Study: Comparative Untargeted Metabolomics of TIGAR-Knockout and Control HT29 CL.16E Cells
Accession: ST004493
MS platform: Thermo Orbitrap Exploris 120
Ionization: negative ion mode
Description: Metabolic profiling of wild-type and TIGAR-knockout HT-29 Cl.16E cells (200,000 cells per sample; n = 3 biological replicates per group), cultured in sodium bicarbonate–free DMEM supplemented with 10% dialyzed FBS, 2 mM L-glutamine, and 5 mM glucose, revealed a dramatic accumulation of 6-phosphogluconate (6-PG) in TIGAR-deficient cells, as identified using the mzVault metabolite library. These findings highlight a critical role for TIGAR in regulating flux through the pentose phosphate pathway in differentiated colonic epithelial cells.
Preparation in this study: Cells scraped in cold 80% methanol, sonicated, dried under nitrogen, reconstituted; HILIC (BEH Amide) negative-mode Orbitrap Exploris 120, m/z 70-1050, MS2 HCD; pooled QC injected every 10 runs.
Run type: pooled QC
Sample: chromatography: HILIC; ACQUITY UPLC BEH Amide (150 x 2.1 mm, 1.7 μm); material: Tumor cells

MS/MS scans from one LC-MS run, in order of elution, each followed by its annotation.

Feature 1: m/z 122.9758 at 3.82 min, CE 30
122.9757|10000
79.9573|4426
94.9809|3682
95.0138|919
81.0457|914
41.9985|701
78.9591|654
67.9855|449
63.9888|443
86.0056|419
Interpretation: The ion is C2H3O4S-.
Peaks: m/z 122.9757 precursor | m/z 94.9809 CH3O3S- (loss of CO)

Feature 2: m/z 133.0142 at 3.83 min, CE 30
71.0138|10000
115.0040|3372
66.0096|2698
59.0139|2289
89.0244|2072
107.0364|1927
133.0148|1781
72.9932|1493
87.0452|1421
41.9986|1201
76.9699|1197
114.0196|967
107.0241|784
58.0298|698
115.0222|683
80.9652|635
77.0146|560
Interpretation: The ion is C4H5O5-. Class: Hydroxy acids and derivatives.
Peaks: m/z 133.0148 precursor | m/z 115.0040 C4H3O4- (loss of H2O) | m/z 89.0244 C3H5O3- (loss of CO2) | m/z 72.9932 C2HO3- (loss of C2H4O2) | m/z 71.0138 C3H3O2- (loss of CH2O3) | m/z 59.0139 C2H3O2- (loss of C2H2O3)

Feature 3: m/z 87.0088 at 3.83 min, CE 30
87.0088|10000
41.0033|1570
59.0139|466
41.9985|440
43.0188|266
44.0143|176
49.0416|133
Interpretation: The ion is C3H3O3-.
Peaks: m/z 87.0088 precursor | m/z 59.0139 C2H3O2- (loss of CO) | m/z 43.0188 C2H3O- (loss of CO2) | m/z 41.0033 C2HO- (loss of CH2O2)

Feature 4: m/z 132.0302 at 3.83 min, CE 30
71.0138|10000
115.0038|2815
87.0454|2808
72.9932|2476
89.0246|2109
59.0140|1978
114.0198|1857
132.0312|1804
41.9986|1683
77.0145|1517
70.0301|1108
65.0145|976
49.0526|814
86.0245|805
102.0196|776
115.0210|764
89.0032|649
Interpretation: Unknown.

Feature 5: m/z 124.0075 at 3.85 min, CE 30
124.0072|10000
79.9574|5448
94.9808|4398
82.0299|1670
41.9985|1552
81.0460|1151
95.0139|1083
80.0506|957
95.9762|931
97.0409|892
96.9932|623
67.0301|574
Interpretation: The ion is C2H6NO3S-.
Peaks: m/z 124.0072 precursor | m/z 94.9808 CH3O3S- (loss of CH3N) | m/z 41.9985 CNO- (loss of CH6O2S)

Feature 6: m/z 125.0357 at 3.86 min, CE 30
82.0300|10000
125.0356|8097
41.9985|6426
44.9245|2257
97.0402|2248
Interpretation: The ion is C5H5N2O2-.
Peaks: m/z 125.0356 precursor | m/z 97.0402 C4H5N2O- (loss of CO) | m/z 82.0300 C4H4NO- (loss of HNCO) | m/z 41.9985 CNO- (loss of C4H5NO)

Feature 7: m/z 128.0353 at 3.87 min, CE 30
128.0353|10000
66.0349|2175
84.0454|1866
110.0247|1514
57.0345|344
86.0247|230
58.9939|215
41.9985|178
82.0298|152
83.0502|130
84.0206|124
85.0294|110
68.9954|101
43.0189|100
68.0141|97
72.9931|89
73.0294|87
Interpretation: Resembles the [M-H]- spectrum of 4-hydroxyproline (O=C(O)C1CC(O)CN1, m/z 130.0510); the precursor differs by -H2. Likely C5H7NO3, observed as [M-H]-. The scaffold is a hypothesis.
Peaks: m/z 128.0353 precursor | m/z 110.0247 C5H4NO2- (loss of H2O) | m/z 86.0247 C3H4NO2- (loss of C2H2O) | m/z 84.0454 C4H6NO- (loss of CO2) | m/z 82.0298 C4H4NO- (loss of CH2O2) | m/z 73.0294 C3H5O2- (loss of C2HNO) | m/z 66.0349 C4H4N- (loss of CH2O3) | m/z 57.0345 C3H5O- (loss of C2HNO2)

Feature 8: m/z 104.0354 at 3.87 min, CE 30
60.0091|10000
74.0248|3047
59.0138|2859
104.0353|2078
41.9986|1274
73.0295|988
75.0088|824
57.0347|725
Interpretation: Ion C3H6NO3-, likely [M-H]- of C3H7NO3; structure open.
Ranked candidates for C3H7NO3 [M-H]-: 2-nitro-1-propanol, CC(CO)[N+](=O)[O-], p=0.15 | SERINE, NC(CO)C(=O)O, p=0.10 | 3-Nitropropanol, O=[N+]([O-])CCCO, p=0.03 | N,N-bis(hydroxymethyl)formamide, O=CN(CO)CO, p=0.03 | other, p=0.69
Peaks: m/z 104.0353 precursor | m/z 75.0088 C2H3O3- (loss of CH3N) | m/z 74.0248 C2H4NO2- (loss of CH2O) | m/z 60.0091 CH2NO2- (loss of C2H4O) | m/z 59.0138 C2H3O2- (loss of CH3NO) | m/z 41.9986 CNO- (loss of C2H6O2)

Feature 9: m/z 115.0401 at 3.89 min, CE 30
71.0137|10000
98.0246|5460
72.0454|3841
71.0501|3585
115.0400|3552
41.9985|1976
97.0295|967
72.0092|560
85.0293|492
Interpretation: Ion C5H7O3-, likely [M-H]- of C5H8O3; structure open.
Peaks: m/z 115.0400 precursor | m/z 97.0295 C5H5O2- (loss of H2O) | m/z 85.0293 C4H5O2- (loss of CH2O) | m/z 71.0501 C4H7O- (loss of CO2) | m/z 71.0137 C3H3O2- (loss of C2H4O)

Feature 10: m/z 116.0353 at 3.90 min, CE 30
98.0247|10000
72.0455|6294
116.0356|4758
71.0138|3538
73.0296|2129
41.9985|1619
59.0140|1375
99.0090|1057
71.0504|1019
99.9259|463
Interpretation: The ion is C4H6NO3-.
Peaks: m/z 116.0356 precursor | m/z 99.0090 C4H3O3- (loss of NH3) | m/z 98.0247 C4H4NO2- (loss of H2O) | m/z 73.0296 C3H5O2- (loss of HNCO) | m/z 72.0455 C3H6NO- (loss of CO2) | m/z 71.0138 C3H3O2- (loss of CH3NO) | m/z 59.0140 C2H3O2- (loss of C2H3NO) | m/z 41.9985 CNO- (loss of C3H6O2)

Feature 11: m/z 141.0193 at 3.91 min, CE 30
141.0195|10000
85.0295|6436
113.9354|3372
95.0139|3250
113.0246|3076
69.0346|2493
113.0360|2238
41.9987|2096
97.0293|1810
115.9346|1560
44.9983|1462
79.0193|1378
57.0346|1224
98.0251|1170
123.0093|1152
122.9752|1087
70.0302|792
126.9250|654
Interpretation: The ion is C6H5O4-.
Peaks: m/z 141.0195 precursor | m/z 113.0246 C5H5O3- (loss of CO) | m/z 97.0293 C5H5O2- (loss of CO2) | m/z 95.0139 C5H3O2- (loss of CH2O2) | m/z 85.0295 C4H5O2- (loss of C2O2) | m/z 79.0193 C5H3O- (loss of CH2O3) | m/z 69.0346 C4H5O- (loss of C2O3) | m/z 57.0346 C3H5O- (loss of C3O3) | m/z 44.9983 CHO2- (loss of C5H4O2)

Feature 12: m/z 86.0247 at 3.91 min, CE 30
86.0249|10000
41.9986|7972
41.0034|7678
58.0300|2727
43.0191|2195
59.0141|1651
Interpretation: The ion is C3H4NO2-.
Peaks: m/z 86.0249 precursor | m/z 59.0141 C2H3O2- (loss of HCN) | m/z 58.0300 C2H4NO- (loss of CO) | m/z 43.0191 C2H3O- (loss of HNCO) | m/z 41.9986 CNO- (loss of C2H4O) | m/z 41.0034 C2HO- (loss of CH3NO)

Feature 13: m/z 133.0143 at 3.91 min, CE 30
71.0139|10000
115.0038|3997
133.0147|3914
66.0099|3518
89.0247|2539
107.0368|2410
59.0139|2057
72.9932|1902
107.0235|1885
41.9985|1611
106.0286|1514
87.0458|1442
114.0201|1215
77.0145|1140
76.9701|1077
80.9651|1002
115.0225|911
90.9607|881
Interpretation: The ion is C4H5O5-.
Peaks: m/z 133.0147 precursor | m/z 115.0038 C4H3O4- (loss of H2O) | m/z 89.0247 C3H5O3- (loss of CO2) | m/z 72.9932 C2HO3- (loss of C2H4O2) | m/z 71.0139 C3H3O2- (loss of CH2O3) | m/z 59.0139 C2H3O2- (loss of C2H2O3)

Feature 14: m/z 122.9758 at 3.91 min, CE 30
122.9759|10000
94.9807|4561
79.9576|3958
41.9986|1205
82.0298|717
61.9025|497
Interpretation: The ion is C2H3O4S-.
Peaks: m/z 122.9759 precursor | m/z 94.9807 CH3O3S- (loss of CO)

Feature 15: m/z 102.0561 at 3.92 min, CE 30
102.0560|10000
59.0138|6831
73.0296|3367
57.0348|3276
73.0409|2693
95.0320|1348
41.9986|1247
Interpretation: Ion C4H8NO2-, likely [M-H]- of C4H9NO2; structure open.
Ranked candidates for C4H9NO2 [M-H]-: gamma-Aminobutyric acid, NCCCC(=O)O, p=0.44 | other, p=0.56
Peaks: m/z 102.0560 precursor | m/z 73.0296 C3H5O2- (loss of CH3N) | m/z 59.0138 C2H3O2- (loss of C2H5N) | m/z 57.0348 C3H5O- (loss of CH3NO) | m/z 41.9986 CNO- (loss of C3H8O)

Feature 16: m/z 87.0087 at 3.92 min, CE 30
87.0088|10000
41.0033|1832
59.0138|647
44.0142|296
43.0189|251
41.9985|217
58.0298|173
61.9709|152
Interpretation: The ion is C3H3O3-.
Peaks: m/z 87.0088 precursor | m/z 59.0138 C2H3O2- (loss of CO) | m/z 43.0189 C2H3O- (loss of CO2) | m/z 41.0033 C2HO- (loss of CH2O2)

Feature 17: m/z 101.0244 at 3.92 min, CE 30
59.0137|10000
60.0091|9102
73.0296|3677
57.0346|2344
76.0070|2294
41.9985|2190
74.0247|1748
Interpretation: The ion is C4H5O3-.
Peaks: m/z 73.0296 C3H5O2- (loss of CO) | m/z 59.0137 C2H3O2- (loss of C2H2O) | m/z 57.0346 C3H5O- (loss of CO2)

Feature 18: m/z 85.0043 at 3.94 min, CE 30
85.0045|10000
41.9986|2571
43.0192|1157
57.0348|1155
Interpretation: The ion is C2HN2O2-.
Peaks: m/z 85.0045 precursor | m/z 41.9986 CNO- (loss of HNCO)

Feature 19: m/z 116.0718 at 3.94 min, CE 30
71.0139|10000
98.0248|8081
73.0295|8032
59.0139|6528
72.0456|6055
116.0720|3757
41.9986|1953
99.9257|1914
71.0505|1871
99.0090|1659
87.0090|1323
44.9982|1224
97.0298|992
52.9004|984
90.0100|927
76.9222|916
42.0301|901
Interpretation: Ion C5H10NO2-, likely [M-H]- of C5H11NO2; structure open.
Peaks: m/z 116.0720 precursor | m/z 73.0295 C3H5O2- (loss of C2H5N) | m/z 72.0456 C3H6NO- (loss of C2H4O) | m/z 71.0505 C4H7O- (loss of CH3NO) | m/z 71.0139 C3H3O2- (loss of C2H7N) | m/z 59.0139 C2H3O2- (loss of C3H7N) | m/z 44.9982 CHO2- (loss of C4H9N) | m/z 41.9986 CNO- (loss of C4H10O)

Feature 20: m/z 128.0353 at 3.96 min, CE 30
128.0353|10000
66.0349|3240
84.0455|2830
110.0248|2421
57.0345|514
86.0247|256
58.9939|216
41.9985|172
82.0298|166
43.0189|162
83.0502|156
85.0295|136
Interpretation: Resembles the [M-H]- spectrum of 4-hydroxyproline (O=C(O)C1CC(O)CN1, m/z 130.0510); the precursor differs by -H2. That gives C5H7NO3 ([M-H]-). The formula is firmer than the structure.
Peaks: m/z 128.0353 precursor | m/z 110.0248 C5H4NO2- (loss of H2O) | m/z 86.0247 C3H4NO2- (loss of C2H2O) | m/z 84.0455 C4H6NO- (loss of CO2) | m/z 82.0298 C4H4NO- (loss of CH2O2) | m/z 66.0349 C4H4N- (loss of CH2O3) | m/z 57.0345 C3H5O- (loss of C2HNO2)

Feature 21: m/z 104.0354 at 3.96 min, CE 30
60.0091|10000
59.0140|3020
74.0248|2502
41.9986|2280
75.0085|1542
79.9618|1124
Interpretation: Ion C3H6NO3-, likely [M-H]- of C3H7NO3; structure open.
Peaks: m/z 75.0085 C2H3O3- (loss of CH3N) | m/z 74.0248 C2H4NO2- (loss of CH2O) | m/z 60.0091 CH2NO2- (loss of C2H4O) | m/z 59.0140 C2H3O2- (loss of CH3NO) | m/z 41.9986 CNO- (loss of C2H6O2)

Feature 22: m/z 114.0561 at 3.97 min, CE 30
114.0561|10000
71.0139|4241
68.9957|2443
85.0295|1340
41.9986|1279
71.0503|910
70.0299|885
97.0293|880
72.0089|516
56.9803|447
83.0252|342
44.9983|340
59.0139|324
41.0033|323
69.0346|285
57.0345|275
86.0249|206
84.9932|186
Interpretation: The ion is C5H8NO2-.
Peaks: m/z 114.0561 precursor | m/z 97.0293 C5H5O2- (loss of NH3) | m/z 86.0249 C3H4NO2- (loss of C2H4) | m/z 85.0295 C4H5O2- (loss of CH3N) | m/z 72.0089 C2H2NO2- (loss of C3H6) | m/z 71.0503 C4H7O- (loss of HNCO) | m/z 71.0139 C3H3O2- (loss of C2H5N) | m/z 70.0299 C3H4NO- (loss of C2H4O) | m/z 69.0346 C4H5O- (loss of CH3NO) | m/z 59.0139 C2H3O2- (loss of C3H5N) | m/z 57.0345 C3H5O- (loss of C2H3NO) | m/z 44.9983 CHO2- (loss of C4H7N) | m/z 41.9986 CNO- (loss of C4H8O) | m/z 41.0033 C2HO- (loss of C3H7NO)
